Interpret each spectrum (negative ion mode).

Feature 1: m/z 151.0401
**Large** 136.0166 [C7H4O3-•]	151.0398 [C8H7O3- (precursor)]
**Medium** 88.9843	91.0186
Annotation: C8H7O3-; most likely C8H8O3 as [M-H]-. No structure assigned. (p = 0.97). Retention 1130 s. Collision energy 40.
Ranked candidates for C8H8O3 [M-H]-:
- 2-hydroxy-4-methoxybenzaldehyde, COc1ccc(C=O)c(O)c1: 0.18
- Methyl salicylate, COC(=O)c1ccccc1O: 0.14
- Vanillin, COc1cc(C=O)ccc1O: 0.10
- not listed: 0.58

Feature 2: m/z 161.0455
**Large** 59.0137 [C2H3O2-]	60.9928 [CHO3-]	71.0138 [C3H3O2-]	85.0295 [C4H5O2-]	120.9011	131.0359 [C5H7O4-]	143.8901	161.0459 [C6H9O5- (precursor)]
Annotation: The ion is C6H9O5-. (p = 0.99). Retention 1131 s. Collision energy 40.

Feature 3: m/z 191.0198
**Large** 87.0088 [C3H3O3-]	111.0088 [C5H3O3-]
**Medium** 85.0295 [C4H5O2-]	191.0197 [C6H7O7- (precursor)]
**Small** 57.0346 [C3H5O-]	70.0162	99.9259	100.9672	129.0194 [C5H5O4-]
Annotation: Neutral formula C6H8O7 ([M-H]-); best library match Citric acid, SMILES O=C(O)CC(O)(CC(=O)O)C(=O)O. No standard was run, so an isomer is possible. Class: Organic acids and derivatives > Carboxylic acids and derivatives. Retention 1136 s. Collision energy 40.

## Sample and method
MS platform: Thermo Q Exactive HF-X Orbitrap
Run details: run type: pooled QC; method: negative ion data-dependent MS/MS; chromatography: HILIC; SeQuant ZIC- pHILIC (150 x 2.1mm,5um); material: Blood (serum)
Study: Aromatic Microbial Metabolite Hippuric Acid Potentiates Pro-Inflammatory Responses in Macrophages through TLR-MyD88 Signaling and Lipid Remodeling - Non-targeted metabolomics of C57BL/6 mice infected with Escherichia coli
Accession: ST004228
